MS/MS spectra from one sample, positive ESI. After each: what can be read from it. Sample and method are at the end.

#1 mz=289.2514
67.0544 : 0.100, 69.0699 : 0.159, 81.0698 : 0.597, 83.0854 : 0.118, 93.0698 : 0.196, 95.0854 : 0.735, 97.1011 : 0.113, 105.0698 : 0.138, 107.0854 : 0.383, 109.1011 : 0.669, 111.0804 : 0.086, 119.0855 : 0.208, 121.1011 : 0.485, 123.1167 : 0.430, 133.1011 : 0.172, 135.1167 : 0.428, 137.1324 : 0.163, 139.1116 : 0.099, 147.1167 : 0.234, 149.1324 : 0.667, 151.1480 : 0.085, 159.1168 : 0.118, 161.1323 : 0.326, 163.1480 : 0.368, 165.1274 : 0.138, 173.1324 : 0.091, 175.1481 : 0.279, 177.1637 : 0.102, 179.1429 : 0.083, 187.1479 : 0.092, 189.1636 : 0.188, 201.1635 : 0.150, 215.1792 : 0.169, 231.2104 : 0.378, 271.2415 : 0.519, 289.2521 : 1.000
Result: Ion formula C20H33O+; adduct and structure open. Observed at 437 s.
Peak formulas, by exact mass: m/z 289.2521 C20H33O+ precursor; m/z 271.2415 C20H31+ loss of H2O; m/z 231.2104 C17H27+ loss of C3H6O; m/z 215.1792 C16H23+ loss of C4H10O; m/z 201.1635 C15H21+ loss of C5H12O; m/z 189.1636 C14H21+; m/z 187.1479 C14H19+; m/z 179.1429 C12H19O+; m/z 177.1637 C13H21+; m/z 175.1481 C13H19+; m/z 173.1324 C13H17+; m/z 165.1274 C11H17O+; m/z 163.1480 C12H19+; m/z 161.1323 C12H17+; m/z 159.1168 C12H15+; m/z 151.1480 C11H19+; m/z 149.1324 C11H17+; m/z 147.1167 C11H15+; m/z 139.1116 C9H15O+; m/z 137.1324 C10H17+; m/z 135.1167 C10H15+; m/z 133.1011 C10H13+; m/z 123.1167 C9H15+; m/z 121.1011 C9H13+; m/z 119.0855 C9H11+; m/z 111.0804 C7H11O+; m/z 109.1011 C8H13+; m/z 107.0854 C8H11+; m/z 105.0698 C8H9+; m/z 97.1011 C7H13+; m/z 95.0854 C7H11+; m/z 93.0698 C7H9+; m/z 83.0854 C6H11+; m/z 81.0698 C6H9+; m/z 69.0699 C5H9+; m/z 67.0544 C5H7+

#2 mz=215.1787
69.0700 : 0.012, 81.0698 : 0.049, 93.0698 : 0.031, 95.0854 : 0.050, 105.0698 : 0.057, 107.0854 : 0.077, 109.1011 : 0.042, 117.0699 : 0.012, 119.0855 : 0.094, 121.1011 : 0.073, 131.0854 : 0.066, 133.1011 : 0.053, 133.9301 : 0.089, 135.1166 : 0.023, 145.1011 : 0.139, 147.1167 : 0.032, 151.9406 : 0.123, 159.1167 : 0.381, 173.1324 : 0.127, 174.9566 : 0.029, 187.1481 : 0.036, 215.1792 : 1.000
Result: Ion formula C16H23+; adduct and structure open. Observed at 438 s.
Peak formulas, by exact mass: m/z 215.1792 C16H23+ precursor; m/z 187.1481 C14H19+ loss of C2H4; m/z 173.1324 C13H17+ loss of C3H6; m/z 159.1167 C12H15+ loss of C4H8; m/z 147.1167 C11H15+ loss of C5H8; m/z 145.1011 C11H13+ loss of C5H10; m/z 135.1166 C10H15+ loss of C6H8; m/z 133.1011 C10H13+ loss of C6H10; m/z 131.0854 C10H11+ loss of C6H12; m/z 121.1011 C9H13+ loss of C7H10; m/z 119.0855 C9H11+ loss of C7H12; m/z 109.1011 C8H13+; m/z 107.0854 C8H11+; m/z 105.0698 C8H9+; m/z 95.0854 C7H11+; m/z 93.0698 C7H9+; m/z 81.0698 C6H9+

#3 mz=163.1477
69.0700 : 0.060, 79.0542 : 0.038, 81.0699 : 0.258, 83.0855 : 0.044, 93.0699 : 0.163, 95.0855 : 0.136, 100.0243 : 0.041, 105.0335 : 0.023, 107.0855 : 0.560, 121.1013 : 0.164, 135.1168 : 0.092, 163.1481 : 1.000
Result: Ion formula C12H19+; adduct and structure open. Observed at 439 s.
Peak formulas, by exact mass: m/z 163.1481 C12H19+ precursor; m/z 135.1168 C10H15+ loss of C2H4; m/z 121.1013 C9H13+ loss of C3H6; m/z 107.0855 C8H11+ loss of C4H8; m/z 95.0855 C7H11+ loss of C5H8; m/z 93.0699 C7H9+ loss of C5H10; m/z 83.0855 C6H11+ loss of C6H8; m/z 81.0699 C6H9+ loss of C6H10; m/z 79.0542 C6H7+ loss of C6H12; m/z 69.0700 C5H9+ loss of C7H10

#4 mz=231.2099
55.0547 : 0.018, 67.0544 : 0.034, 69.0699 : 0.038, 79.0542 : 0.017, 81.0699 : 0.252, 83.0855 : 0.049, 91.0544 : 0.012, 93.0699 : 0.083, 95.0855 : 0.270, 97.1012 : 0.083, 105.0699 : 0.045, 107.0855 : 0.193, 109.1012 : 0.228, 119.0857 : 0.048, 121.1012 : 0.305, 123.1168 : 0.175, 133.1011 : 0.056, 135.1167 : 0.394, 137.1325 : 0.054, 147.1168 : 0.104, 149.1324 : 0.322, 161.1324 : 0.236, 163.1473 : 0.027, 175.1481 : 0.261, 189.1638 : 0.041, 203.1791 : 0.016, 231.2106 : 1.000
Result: Ion formula C17H27+; adduct and structure open. May be an in-source fragment of scan 1. Observed at 439 s.
Peak formulas, by exact mass: m/z 231.2106 C17H27+ precursor; m/z 203.1791 C15H23+ loss of C2H4; m/z 189.1638 C14H21+ loss of C3H6; m/z 175.1481 C13H19+ loss of C4H8; m/z 163.1473 C12H19+ loss of C5H8; m/z 161.1324 C12H17+ loss of C5H10; m/z 149.1324 C11H17+ loss of C6H10; m/z 147.1168 C11H15+ loss of C6H12; m/z 137.1325 C10H17+ loss of C7H10; m/z 135.1167 C10H15+ loss of C7H12; m/z 133.1011 C10H13+ loss of C7H14; m/z 123.1168 C9H15+; m/z 121.1012 C9H13+; m/z 119.0857 C9H11+; m/z 109.1012 C8H13+; m/z 107.0855 C8H11+; m/z 105.0699 C8H9+; m/z 97.1012 C7H13+; m/z 95.0855 C7H11+; m/z 93.0699 C7H9+; m/z 83.0855 C6H11+; m/z 81.0699 C6H9+; m/z 79.0542 C6H7+; m/z 69.0699 C5H9+; m/z 67.0544 C5H7+; m/z 55.0547 C4H7+

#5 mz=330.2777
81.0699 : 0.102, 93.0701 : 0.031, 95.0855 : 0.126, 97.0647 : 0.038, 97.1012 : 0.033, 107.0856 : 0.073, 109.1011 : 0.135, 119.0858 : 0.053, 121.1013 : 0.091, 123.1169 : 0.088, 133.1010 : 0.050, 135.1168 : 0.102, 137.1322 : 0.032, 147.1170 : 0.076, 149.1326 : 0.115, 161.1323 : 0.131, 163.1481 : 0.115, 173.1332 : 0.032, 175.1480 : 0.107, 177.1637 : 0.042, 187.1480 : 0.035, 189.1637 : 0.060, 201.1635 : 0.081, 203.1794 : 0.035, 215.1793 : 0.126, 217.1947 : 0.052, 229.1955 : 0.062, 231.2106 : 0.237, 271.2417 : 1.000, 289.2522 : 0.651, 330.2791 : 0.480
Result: Ion formula C22H36NO+; adduct and structure open. Observed at 440 s.
Peak formulas, by exact mass: m/z 330.2791 C22H36NO+ precursor; m/z 289.2522 C20H33O+ loss of C2H3N; m/z 271.2417 C20H31+ loss of C2H5NO; m/z 231.2106 C17H27+ loss of C5H9NO; m/z 229.1955 C17H25+; m/z 217.1947 C16H25+; m/z 215.1793 C16H23+; m/z 201.1635 C15H21+; m/z 189.1637 C14H21+; m/z 177.1637 C13H21+; m/z 175.1480 C13H19+; m/z 163.1481 C12H19+; m/z 161.1323 C12H17+; m/z 149.1326 C11H17+; m/z 147.1170 C11H15+; m/z 135.1168 C10H15+; m/z 133.1010 C10H13+; m/z 123.1169 C9H15+; m/z 121.1013 C9H13+; m/z 119.0858 C9H11+; m/z 109.1011 C8H13+; m/z 107.0856 C8H11+; m/z 95.0855 C7H11+; m/z 81.0699 C6H9+

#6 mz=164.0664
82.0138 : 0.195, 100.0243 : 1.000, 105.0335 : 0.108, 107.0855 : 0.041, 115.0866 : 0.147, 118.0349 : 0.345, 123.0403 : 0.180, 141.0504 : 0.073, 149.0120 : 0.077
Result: Unknown. Observed at 442 s.

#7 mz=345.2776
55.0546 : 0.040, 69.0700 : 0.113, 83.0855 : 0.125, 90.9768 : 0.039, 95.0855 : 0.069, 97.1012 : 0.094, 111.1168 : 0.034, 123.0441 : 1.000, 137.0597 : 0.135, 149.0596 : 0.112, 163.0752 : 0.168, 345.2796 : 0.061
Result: Ion formula C23H37O2+; adduct and structure open. Observed at 445 s.
Peak formulas, by exact mass: m/z 345.2796 C23H37O2+ precursor; m/z 163.0752 C10H11O2+; m/z 149.0596 C9H9O2+; m/z 137.0597 C8H9O2+; m/z 123.0441 C7H7O2+; m/z 97.1012 C7H13+; m/z 95.0855 C7H11+; m/z 83.0855 C6H11+; m/z 69.0700 C5H9+

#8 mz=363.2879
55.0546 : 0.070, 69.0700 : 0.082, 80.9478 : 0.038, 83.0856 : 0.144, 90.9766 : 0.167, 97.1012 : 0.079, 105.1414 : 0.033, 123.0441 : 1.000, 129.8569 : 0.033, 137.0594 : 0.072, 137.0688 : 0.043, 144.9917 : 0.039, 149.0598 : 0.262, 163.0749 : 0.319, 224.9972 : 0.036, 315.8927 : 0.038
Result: Ion formula C23H39O3+; adduct and structure open. Observed at 445 s.
Peak formulas, by exact mass: m/z 163.0749 C10H11O2+; m/z 149.0598 C9H9O2+; m/z 137.0594 C8H9O2+; m/z 123.0441 C7H7O2+; m/z 97.1012 C7H13+; m/z 83.0856 C6H11+; m/z 69.0700 C5H9+; m/z 55.0546 C4H7+

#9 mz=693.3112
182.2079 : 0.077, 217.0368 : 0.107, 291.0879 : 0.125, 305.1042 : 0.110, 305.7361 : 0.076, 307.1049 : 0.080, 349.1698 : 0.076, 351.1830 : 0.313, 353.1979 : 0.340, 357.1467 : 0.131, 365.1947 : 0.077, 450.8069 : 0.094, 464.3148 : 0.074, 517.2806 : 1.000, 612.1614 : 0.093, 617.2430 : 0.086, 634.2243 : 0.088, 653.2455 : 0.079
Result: Not annotated. Observed at 467 s.

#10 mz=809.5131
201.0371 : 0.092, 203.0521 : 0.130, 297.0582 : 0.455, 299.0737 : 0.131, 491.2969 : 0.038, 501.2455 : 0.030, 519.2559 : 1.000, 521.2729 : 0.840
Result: Unassigned. Observed at 469 s.

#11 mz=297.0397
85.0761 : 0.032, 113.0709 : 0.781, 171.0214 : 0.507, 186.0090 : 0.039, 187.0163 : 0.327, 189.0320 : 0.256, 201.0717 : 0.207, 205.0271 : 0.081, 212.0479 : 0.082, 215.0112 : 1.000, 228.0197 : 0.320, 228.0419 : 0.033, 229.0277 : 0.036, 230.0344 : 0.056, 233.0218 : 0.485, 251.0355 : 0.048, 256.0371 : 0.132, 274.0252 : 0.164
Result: No annotation. Observed at 477 s.

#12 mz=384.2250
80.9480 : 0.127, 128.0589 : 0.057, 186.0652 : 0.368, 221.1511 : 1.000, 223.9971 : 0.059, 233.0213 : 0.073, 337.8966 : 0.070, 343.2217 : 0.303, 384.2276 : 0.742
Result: No annotation. Observed at 478 s.

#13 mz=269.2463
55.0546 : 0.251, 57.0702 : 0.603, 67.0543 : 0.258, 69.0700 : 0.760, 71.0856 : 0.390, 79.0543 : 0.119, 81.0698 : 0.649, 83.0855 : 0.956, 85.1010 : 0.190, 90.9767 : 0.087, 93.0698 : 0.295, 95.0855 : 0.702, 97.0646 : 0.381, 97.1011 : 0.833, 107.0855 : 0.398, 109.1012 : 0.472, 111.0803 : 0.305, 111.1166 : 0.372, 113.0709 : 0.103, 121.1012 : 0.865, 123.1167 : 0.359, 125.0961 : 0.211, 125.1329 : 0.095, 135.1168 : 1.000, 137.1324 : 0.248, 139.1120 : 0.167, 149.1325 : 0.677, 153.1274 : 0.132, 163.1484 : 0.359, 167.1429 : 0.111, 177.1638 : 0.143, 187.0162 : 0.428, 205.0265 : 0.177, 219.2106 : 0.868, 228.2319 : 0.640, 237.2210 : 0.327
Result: Likely formula C17H32O2 ([M+H]+, ion C17H33O2+). Class: Fatty Acyls. Observed at 483 s.
Peak formulas, by exact mass: m/z 237.2210 C16H29O+ loss of CH4O; m/z 219.2106 C16H27+ loss of CH6O2; m/z 167.1429 C11H19O+; m/z 153.1274 C10H17O+; m/z 139.1120 C9H15O+; m/z 137.1324 C10H17+; m/z 135.1168 C10H15+; m/z 125.1329 C9H17+; m/z 125.0961 C8H13O+; m/z 123.1167 C9H15+; m/z 121.1012 C9H13+; m/z 111.1166 C8H15+; m/z 111.0803 C7H11O+; m/z 109.1012 C8H13+; m/z 107.0855 C8H11+; m/z 97.1011 C7H13+; m/z 97.0646 C6H9O+; m/z 95.0855 C7H11+; m/z 93.0698 C7H9+; m/z 85.1010 C6H13+; m/z 83.0855 C6H11+; m/z 81.0698 C6H9+; m/z 79.0543 C6H7+; m/z 71.0856 C5H11+; m/z 69.0700 C5H9+; m/z 67.0543 C5H7+; m/z 57.0702 C4H9+; m/z 55.0546 C4H7+

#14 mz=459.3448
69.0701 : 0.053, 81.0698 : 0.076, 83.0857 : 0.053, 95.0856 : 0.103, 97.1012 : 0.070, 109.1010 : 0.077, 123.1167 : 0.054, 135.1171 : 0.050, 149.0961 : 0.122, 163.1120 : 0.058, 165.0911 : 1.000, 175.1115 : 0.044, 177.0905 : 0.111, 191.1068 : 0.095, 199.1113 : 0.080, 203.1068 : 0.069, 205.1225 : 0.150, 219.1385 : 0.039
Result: Ion formula C29H47O4+; adduct and structure open. Observed at 516 s.
Peak formulas, by exact mass: m/z 205.1225 C13H17O2+; m/z 203.1068 C13H15O2+; m/z 199.1113 C14H15O+; m/z 191.1068 C12H15O2+; m/z 177.0905 C11H13O2+; m/z 175.1115 C12H15O+; m/z 165.0911 C10H13O2+; m/z 163.1120 C11H15O+; m/z 149.0961 C10H13O+; m/z 135.1171 C10H15+; m/z 123.1167 C9H15+; m/z 109.1010 C8H13+; m/z 97.1012 C7H13+; m/z 95.0856 C7H11+; m/z 83.0857 C6H11+; m/z 81.0698 C6H9+; m/z 69.0701 C5H9+

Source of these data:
Organism or sample type: Ursus arctos
Acquired on: Q Exactive
Sample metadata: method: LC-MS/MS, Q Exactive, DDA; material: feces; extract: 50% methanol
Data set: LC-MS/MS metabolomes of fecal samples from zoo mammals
Tags: Feces
Repository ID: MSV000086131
